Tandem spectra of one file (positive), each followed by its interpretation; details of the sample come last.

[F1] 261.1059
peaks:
- [70.066, 16, "C4H8N+"]
- [98.060, 5, "C5H8NO+"]
- [105.070, 5, "C8H9+"]
- [107.050, 6, "C7H7O+"]
- [136.076, 20, "C8H10NO+"]
- [214.110, 100, "C13H14N2O+•"]
- [261.105, 8, "C14H17N2OS+ (precursor)"]
Call: Formula only (level 4): C14H16N2OS, [M+H]+. RT = 3.2 min

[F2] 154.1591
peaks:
- [67.055, 7, "C5H7+ (C5H13N lost)"]
- [69.070, 29, "C5H9+ (C5H11N lost)"]
- [72.938, 13]
- [81.070, 100, "C6H9+ (C4H11N lost)"]
- [95.086, 46, "C7H11+ (C3H9N lost)"]
- [113.964, 11]
- [126.091, 7]
- [131.975, 15]
- [137.133, 12, "C10H17+ (NH3 lost)"]
- [154.159, 80, "C10H20N+ (precursor)"]
Call: The ion is C10H20N+. Confidence 1.00. RT = 2.8 min

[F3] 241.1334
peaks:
- [82.066, 9, "C5H8N+"]
- [84.081, 4, "C5H10N+"]
- [86.097, 5, "C5H12N+"]
- [94.065, 11, "C6H8N+"]
- [96.081, 3, "C6H10N+"]
- [112.076, 19, "C6H10NO+"]
- [114.092, 7, "C6H12NO+"]
- [124.075, 4, "C7H10NO+"]
- [199.086, 4]
- [241.133, 100, "C15H17N2O+ (precursor)"]
Call: The ion is C15H17N2O+. Confidence 0.95. RT = 2.9 min

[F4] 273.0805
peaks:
- [96.056, 20, "C4H6N3+"]
- [108.032, 95, "C5H4N2O+•"]
- [121.065, 35, "C8H9O+"]
- [125.058, 100, "C5H7N3O+•"]
- [126.043, 36]
- [195.092, 45, "C13H11N2+ (H2N2OS lost)"]
- [228.059, 66, "C12H10N3S+ (CH3NO lost)"]
- [237.102, 18]
- [239.093, 16, "C13H11N4O+ (H2S lost)"]
- [255.113, 47]
Call: Ion C13H13N4OS+; neutral C13H12N4OS, RDBE 10; structure open. RT = 2.0 min

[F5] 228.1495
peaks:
- [84.081, 43, "C5H10N+"]
- [145.076, 100, "C9H9N2+ (C5H9N lost)"]
- [211.123, 6, "C14H15N2+ (NH3 lost)"]
- [228.150, 100, "C14H18N3+ (precursor)"]
Call: C14H18N3+; most likely C14H17N3 as [M+H]+. No structure assigned. Confidence 0.99. RT = 2.3 min

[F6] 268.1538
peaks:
- [69.071, 4]
- [105.070, 9]
- [112.076, 7]
- [121.065, 100, "C8H9O+"]
- [130.086, 6, "C6H12NO2+"]
- [138.091, 22, "C8H12NO+"]
- [164.070, 20, "C9H10NO2+"]
- [232.133, 5]
- [250.144, 9, "C14H20NO3+ (H2O lost)"]
- [268.154, 13, "C14H22NO4+ (precursor)"]
Call: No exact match. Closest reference: 3-hydroxypentanoyl tyramine, CCC(O)CC(=O)NCCc1ccc(O)cc1 ([M+H]+ 238.1438), shifted by +30.0106 (+CH2O). That gives C14H21NO4 ([M+H]+). The link is tentative. RT = 2.5 min

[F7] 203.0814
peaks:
- [83.061, 15, "C4H7N2+"]
- [121.029, 27, "C7H5O2+ (C4H6N2 lost)"]
- [127.050, 100, "C5H7N2O2+ (C6H4 lost)"]
- [203.081, 44, "C11H11N2O2+ (precursor)"]
Call: The ion is C11H11N2O2+. May be an in-source fragment. Confidence 0.99. RT = 1.3 min

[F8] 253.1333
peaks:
- [105.070, 66, "C8H9+"]
- [106.074, 5]
- [120.045, 4, "C7H6NO+"]
- [122.060, 100, "C7H8NO+"]
- [122.096, 10, "C8H12N+"]
- [132.044, 11, "C8H6NO+"]
- [157.098, 7]
- [221.830, 10]
- [225.102, 5, "C14H13N2O+ (C2H4 lost)"]
- [253.133, 67, "C16H17N2O+ (precursor)"]
Call: C16H17N2O+; most likely C16H16N2O as [M+H]+. No structure assigned. Confidence 0.71. RT = 2.9 min

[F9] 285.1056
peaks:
- [117.058, 100, "C8H7N+•"]
- [118.066, 5, "C8H8N+"]
- [148.021, 45, "C8H6NS+"]
- [151.021, 24, "C8H7OS+"]
- [220.222, 5]
- [235.099, 13, "C16H13NO+•"]
- [268.079, 92, "C16H14NOS+ (NH3 lost)"]
Call: C16H17N2OS+; most likely C16H16N2OS as [M+H]+. No structure assigned. Confidence 0.91. RT = 3.0 min

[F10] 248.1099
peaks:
- [61.011, 13, "C2H5S+"]
- [86.097, 10, "C5H12N+"]
- [105.070, 100, "C8H9+"]
- [110.060, 7, "C6H8NO+"]
- [124.087, 4]
- [127.021, 36, "C6H7OS+"]
- [200.107, 27, "C13H14NO+ (CH4S lost)"]
- [224.871, 5]
- [231.096, 5]
- [248.110, 13, "C14H18NOS+ (precursor)"]
Call: C14H18NOS+; most likely C14H17NOS as [M+H]+. No structure assigned. Likely class: Benzene and substituted derivatives. Confidence 0.93. RT = 2.3 min.
Possible structures for C14H17NOS [M+H]+ (probability): CSC=CC=CC(=O)NCCc1ccccc1 (in silico) 0.13; none of these 0.87

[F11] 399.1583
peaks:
- [121.029, 100, "C7H5O2+"]
- [121.065, 19, "C8H9O+"]
- [122.068, 11]
- [132.047, 6, "C5H10NOS+"]
- [149.074, 34, "C5H13N2OS+"]
- [192.065, 35, "C10H10NO3+"]
- [252.215, 5]
- [261.127, 8, "C11H21N2O3S+"]
- [269.094, 7]
- [381.147, 13, "C18H25N2O5S+ (H2O lost)"]
Call: C18H27N2O6S+; most likely C18H26N2O6S as [M+H]+. No structure assigned. Likely class: Carboxylic acids and derivatives. Confidence 0.97. RT = 3.0 min.
Possible structures for C18H26N2O6S [M+H]+ (probability): CC(C)(CO)C(O)C(=O)NCCC(=O)NCCSC(=O)c1ccc(O)cc1 (in silico) 0.10; CC(C)(CO)C(O)C(=O)NCCC(=O)NCCSC(=O)c1ccccc1O (in silico) 0.06; none of these 0.84

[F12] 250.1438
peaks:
- [83.050, 7, "C5H7O+"]
- [85.065, 26, "C5H9O+"]
- [105.070, 100, "C8H9+"]
- [122.097, 14, "C8H12N+"]
- [176.143, 21, "C12H18N+ (C2H2O3 lost)"]
- [178.086, 17, "C10H12NO2+ (C4H8O lost)"]
- [204.138, 29, "C13H18NO+ (CH2O2 lost)"]
- [214.123, 11, "C14H16NO+ (2 H2O lost)"]
- [232.133, 27, "C14H18NO2+ (H2O lost)"]
- [250.144, 22, "C14H20NO3+ (precursor)"]
Call: The ion is C14H20NO3+. Confidence 1.00. RT = 3.0 min

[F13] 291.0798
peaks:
- [70.066, 26, "C4H8N+"]
- [121.065, 14, "C8H9O+"]
- [125.006, 71, "C6H5OS+"]
- [139.087, 55, "C7H11N2O+"]
- [141.048, 30, "C6H9N2S+"]
- [167.082, 48, "C8H11N2O2+"]
- [169.043, 100, "C7H9N2OS+"]
- [197.038, 52, "C8H9N2O2S+ (C6H6O lost)"]
- [243.147, 8]
- [291.079, 42, "C14H15N2O3S+ (precursor)"]
Call: C14H15N2O3S+; most likely C14H14N2O3S as [M+H]+. No structure assigned. Confidence 0.77. RT = 2.9 min

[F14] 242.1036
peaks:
- [199.098, 10, "C11H11N4+ (HNCO lost)"]
- [200.081, 2, "C11H10N3O+ (CH2N2 lost)"]
- [214.086, 1]
- [225.077, 22, "C12H9N4O+ (NH3 lost)"]
- [242.103, 100, "C12H12N5O+ (precursor)"]
Call: C12H12N5O+; most likely C12H11N5O as [M+H]+. No structure assigned. Confidence 1.00. RT = 2.8 min.
Possible structures for C12H11N5O [M+H]+ (probability): Peldesine, Nc1nc(=O)c2[nH]cc(Cc3cccnc3)c2[nH]1 0.22; none of these 0.78

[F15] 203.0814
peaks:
- [64.907, 3]
- [105.034, 6, "C7H5O+ (C4H6N2O lost)"]
- [120.044, 6, "C7H6NO+ (C4H5NO lost)"]
- [136.865, 3]
- [144.044, 6, "C9H6NO+ (C2H5NO lost)"]
- [155.080, 5]
- [175.087, 3, "C10H11N2O+ (CO lost)"]
- [185.071, 23, "C11H9N2O+ (H2O lost)"]
- [186.054, 7, "C11H8NO2+ (NH3 lost)"]
- [203.082, 100, "C11H11N2O2+ (precursor)"]
Call: The ion is C11H11N2O2+. May be an in-source fragment. Confidence 1.00. RT = 2.3 min

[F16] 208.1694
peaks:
- [121.065, 100, "C8H9O+ (C5H13N lost)"]
- [140.070, 11]
- [174.985, 11]
- [184.970, 33]
- [208.169, 14, "C13H22NO+ (precursor)"]
Call: The ion is C13H22NO+. Likely class: Phenols. Confidence 1.00. RT = 2.4 min

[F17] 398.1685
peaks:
- [137.069, 32, "C5H10N2NaO+"]
- [237.075, 3]
- [256.095, 12, "C13H15NNaO3+"]
- [398.168, 100, "C19H25N3NaO5+ (precursor)"]
Call: The ion is C19H25N3NaO5+. Confidence 0.90. RT = 3.1 min

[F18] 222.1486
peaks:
- [59.990, 4]
- [73.047, 6]
- [91.057, 15]
- [101.060, 6, "C5H9O2+"]
- [105.070, 100, "C8H9+"]
- [125.015, 5]
- [174.127, 8, "C12H16N+ (CH4O2 lost)"]
- [204.139, 6, "C13H18NO+ (H2O lost)"]
- [211.919, 5]
- [222.149, 26, "C13H20NO2+ (precursor)"]
Call: The ion is C13H20NO2+. Confidence 1.00. RT = 1.4 min

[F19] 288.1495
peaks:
- [144.081, 100, "C10H10N+"]
- [145.076, 69, "C9H9N2+"]
- [224.889, 6]
- [288.148, 28, "C19H18N3+ (precursor)"]
Call: C19H18N3+; most likely C19H17N3 as [M+H]+. No structure assigned. Confidence 0.91. RT = 3.5 min

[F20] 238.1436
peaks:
- [54.961, 6]
- [82.065, 20, "C5H8N+"]
- [105.070, 100, "C8H9+"]
- [114.091, 14, "C6H12NO+"]
- [122.096, 10, "C8H12N+"]
- [178.122, 10, "C11H16NO+ (C2H4O2 lost)"]
- [220.133, 11, "C13H18NO2+ (H2O lost)"]
- [224.858, 8]
- [238.144, 27, "C13H20NO3+ (precursor)"]
Call: C13H20NO3+; most likely C13H19NO3 as [M+H]+. No structure assigned. Confidence 0.93. RT = 1.0 min

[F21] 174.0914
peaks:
- [118.065, 8, "C8H8N+ (C3H4O lost)"]
- [129.070, 23, "C10H9+ (CH3NO lost)"]
- [131.073, 8]
- [131.085, 17, "C10H11+ (HNCO lost)"]
- [132.081, 34, "C9H10N+ (C2H2O lost)"]
- [145.088, 6, "C10H11N+•"]
- [146.096, 6, "C10H12N+ (CO lost)"]
- [157.065, 5, "C11H9O+ (NH3 lost)"]
- [159.104, 7]
- [174.091, 100, "C11H12NO+ (precursor)"]
Call: C11H12NO+; most likely C11H11NO as [M+H]+. No structure assigned. Confidence 0.71. RT = 3.3 min

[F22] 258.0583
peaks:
- [117.058, 21, "C8H7N+•"]
- [132.044, 9, "C8H6NO+"]
- [141.000, 47, "C6H5O2S+"]
- [241.055, 100, "C14H11NOS+•"]
- [258.058, 39, "C14H12NO2S+ (precursor)"]
Call: C14H12NO2S+; most likely C14H11NO2S as [M+H]+. No structure assigned. Likely class: Indoles and derivatives. Confidence 0.93. RT = 3.1 min.
Possible structures for C14H11NO2S [M+H]+ (probability): O=S(c1ccc(O)cc1)c1c[nH]c2ccccc12 (in silico) 0.21; none of these 0.79

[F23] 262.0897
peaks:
- [70.066, 5, "C4H8N+"]
- [121.065, 8, "C8H9O+"]
- [123.026, 10, "C7H7S+"]
- [125.005, 20, "C6H5OS+"]
- [137.079, 5]
- [151.021, 34, "C8H7OS+"]
- [152.029, 10, "C8H8OS+•"]
- [227.052, 5, "C14H11OS+ (H2O + NH3 lost)"]
- [243.047, 7]
- [245.063, 100, "C14H13O2S+ (NH3 lost)"]
Call: Ion formula probably C14H16NO2S+. Confidence 0.79. RT = 2.4 min

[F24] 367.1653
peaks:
- [72.081, 10, "C4H10N+"]
- [105.034, 12, "C7H5O+"]
- [105.070, 6, "C8H9+"]
- [186.115, 35, "C12H14N2+•"]
- [203.117, 21, "C12H15N2O+"]
- [204.126, 26, "C12H16N2O+•"]
- [275.153, 10]
- [303.149, 43, "C20H19N2O+ (CH2O2 + H2O lost)"]
- [321.160, 53, "C20H21N2O2+ (CH2O2 lost)"]
- [367.165, 100, "C21H23N2O4+ (precursor)"]
Call: C21H23N2O4+; most likely C21H22N2O4 as [M+H]+. No structure assigned. Confidence 0.70. RT = 3.5 min

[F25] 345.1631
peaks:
- [93.070, 5, "C7H9+"]
- [121.065, 91, "C8H9O+"]
- [177.102, 8, "C10H13N2O+"]
- [225.106, 59, "C11H17N2OS+"]
- [345.163, 100, "C19H25N2O2S+ (precursor)"]
Call: The ion is C19H25N2O2S+. Confidence 0.99. RT = 2.8 min

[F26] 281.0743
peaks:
- [132.045, 7, "C8H6NO+"]
- [148.021, 6, "C8H6NS+"]
- [164.016, 50, "C8H6NOS+"]
- [231.091, 6, "C16H11N2+ (H2OS lost)"]
- [232.099, 6]
- [233.107, 19, "C16H13N2+ (OS lost)"]
- [263.063, 8]
- [264.071, 100, "C16H12N2S+•"]
- [266.999, 8]
- [281.075, 28, "C16H13N2OS+ (precursor)"]
Call: C16H13N2OS+; most likely C16H12N2OS as [M+H]+. No structure assigned. Confidence 0.98. RT = 3.7 min.
Possible structures for C16H12N2OS [M+H]+ (probability): 3-(1H-indol-3-ylsulfinyl)-1H-indole, O=S(c1c[nH]c2ccccc12)c1c[nH]c2ccccc12 0.34; 2-(1H-indol-2-ylsulfinyl)-1H-indole, O=S(c1cc2ccccc2[nH]1)c1cc2ccccc2[nH]1 0.10; none of these 0.56

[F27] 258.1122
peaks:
- [121.029, 100, "C7H5O2+"]
- [121.065, 61, "C8H9O+"]
- [138.091, 4, "C8H12NO+"]
- [147.055, 17]
- [224.198, 4]
- [234.951, 4]
Call: The ion is C15H16NO3+. Confidence 1.00. RT = 2.8 min

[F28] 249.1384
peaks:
- [105.070, 71, "C8H9+"]
- [118.066, 4, "C8H8N+"]
- [224.807, 4]
- [234.077, 3]
- [249.138, 100, "C17H17N2+ (precursor)"]
Call: The ion is C17H17N2+. Confidence 1.00. RT = 3.5 min

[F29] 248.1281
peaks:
- [84.081, 57, "C5H10N+"]
- [91.055, 5, "C7H7+"]
- [105.034, 7, "C7H5O+"]
- [124.076, 3, "C7H10NO+"]
- [172.112, 4, "C12H14N+ (C2H4O3 lost)"]
- [174.128, 31, "C12H16N+ (C2H2O3 lost)"]
- [202.123, 22, "C13H16NO+ (CH2O2 lost)"]
- [212.107, 4, "C14H14NO+ (2 H2O lost)"]
- [230.117, 9, "C14H16NO2+ (H2O lost)"]
- [248.128, 100, "C14H18NO3+ (precursor)"]
Call: C14H18NO3+; most likely C14H17NO3 as [M+H]+. No structure assigned. Confidence 0.95. RT = 2.9 min

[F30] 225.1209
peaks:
- [52.982, 5]
- [66.059, 5]
- [86.061, 8, "C4H8NO+"]
- [86.097, 8, "C5H12N+"]
- [97.065, 6, "C6H9O+"]
- [155.179, 5]
- [225.122, 100, "C9H18N2NaO3+ (precursor)"]
Call: The ion is C9H18N2NaO3+. This ion alone may not settle the call. Confidence 0.97. RT = 1.8 min

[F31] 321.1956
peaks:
- [105.070, 19, "C8H9+"]
- [121.065, 54, "C8H9O+"]
- [173.106, 5]
- [201.102, 16, "C12H13N2O+"]
- [201.139, 58, "C13H17N2+"]
- [209.868, 5]
- [224.872, 6]
- [235.146, 8]
- [303.315, 4]
- [321.196, 100, "C21H25N2O+ (precursor)"]
Call: The ion is C21H25N2O+. Confidence 0.99. RT = 3.5 min

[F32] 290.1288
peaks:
- [130.065, 91, "C9H8N+"]
- [144.044, 17, "C9H6NO+"]
- [145.076, 22, "C9H9N2+"]
- [173.071, 100, "C10H9N2O+"]
- [174.055, 22]
- [185.071, 58, "C11H9N2O+"]
- [197.071, 32, "C12H9N2O+ (C6H7N lost)"]
- [245.107, 69, "C17H13N2+ (CH3NO lost)"]
- [273.103, 20, "C18H13N2O+ (NH3 lost)"]
- [290.128, 52, "C18H16N3O+ (precursor)"]
Call: The ion is C18H16N3O+. Confidence 1.00. RT = 3.6 min.
Possible structures for C18H15N3O [M+H]+ (probability): 2,2-bis(1H-indol-3-yl)acetamide, NC(=O)C(c1c[nH]c2ccccc12)c1c[nH]c2ccccc12 0.13; O=C1CC2c3ccccc3NC2c2[nH]c3ccccc3c2N1 0.07; O=C(NCc1c[nH]c2ccccc12)c1cc2ccccc2[nH]1 (in silico) 0.05; 3-(1H-indol-3-ylmethyl)-1,3-dihydro-1,4-benzodiazepin-2-one, O=C1Nc2ccccc2C=NC1Cc1c[nH]c2ccccc12 0.04; none of these 0.71

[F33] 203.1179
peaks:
- [85.065, 10, "C5H9O+"]
- [86.060, 9, "C4H8NO+"]
- [86.097, 10]
- [118.065, 56, "C8H8N+ (C4H7NO lost)"]
- [119.060, 9, "C7H7N2+ (C5H8O lost)"]
- [158.118, 12]
- [168.081, 11, "C12H10N+ (H2O + NH3 lost)"]
- [185.107, 15, "C12H13N2+ (H2O lost)"]
- [186.091, 22, "C12H12NO+ (NH3 lost)"]
- [203.118, 100, "C12H15N2O+ (precursor)"]
Call: The ion is C12H15N2O+. Confidence 0.99. RT = 1.8 min

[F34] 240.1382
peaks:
- [105.070, 100, "C8H9+"]
- [220.992, 4]
- [222.128, 4, "C16H16N+ (H2O lost)"]
- [240.139, 14, "C16H18NO+ (precursor)"]
Call: The ion is C16H18NO+. Confidence 0.99. RT = 3.0 min

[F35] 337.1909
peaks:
- [84.081, 16, "C5H10N+"]
- [86.097, 25, "C5H12N+"]
- [107.049, 17, "C7H7O+"]
- [207.080, 9, "C15H11O+"]
- [209.097, 8, "C15H13O+"]
- [236.107, 8, "C16H14NO+"]
- [252.101, 13, "C16H14NO2+ (C5H11N lost)"]
- [264.102, 80, "C17H14NO2+ (C4H11N lost)"]
- [320.164, 100, "C21H22NO2+ (NH3 lost)"]
- [337.191, 52, "C21H25N2O2+ (precursor)"]
Call: The ion is C21H25N2O2+. Confidence 0.99. RT = 3.1 min

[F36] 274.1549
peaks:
- [86.097, 10, "C5H12N+"]
- [103.123, 7, "C5H15N2+"]
- [144.044, 100, "C9H6NO+"]
- [274.154, 14, "C15H20N3O2+ (precursor)"]
Call: C15H20N3O2+; most likely C15H19N3O2 as [M+H]+. No structure assigned. Likely class: Indoles and derivatives. Confidence 1.00. RT = 2.7 min.
Possible structures for C15H19N3O2 [M+H]+ (probability): NCCCCCNC(=O)C(=O)c1c[nH]c2ccccc12 (in silico) 0.23; none of these 0.77

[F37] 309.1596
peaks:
- [121.065, 100, "C8H9O+"]
- [164.107, 60, "C10H14NO+"]
- [171.092, 8, "C11H11N2+"]
- [189.103, 4, "C11H13N2O+"]
- [291.148, 10]
- [309.160, 6, "C19H21N2O2+ (precursor)"]
Call: C19H21N2O2+; most likely C19H20N2O2 as [M+H]+. No structure assigned. Confidence 0.95. RT = 3.0 min

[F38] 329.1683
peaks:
- [105.070, 49, "C8H9+"]
- [224.868, 2]
- [281.164, 11, "C18H21N2O+ (CH4S lost)"]
- [329.168, 100, "C19H25N2OS+ (precursor)"]
Call: C19H25N2OS+; most likely C19H24N2OS as [M+H]+. No structure assigned. Confidence 0.82. RT = 3.6 min

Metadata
Sample origin: Escherichia coli
Instrument: Q Exactive HF
Preparation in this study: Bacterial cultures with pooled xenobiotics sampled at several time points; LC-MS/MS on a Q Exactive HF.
Sample metadata: treatment: control (no xenobiotics); method: Q Exactive HF; time: time point 9
Title: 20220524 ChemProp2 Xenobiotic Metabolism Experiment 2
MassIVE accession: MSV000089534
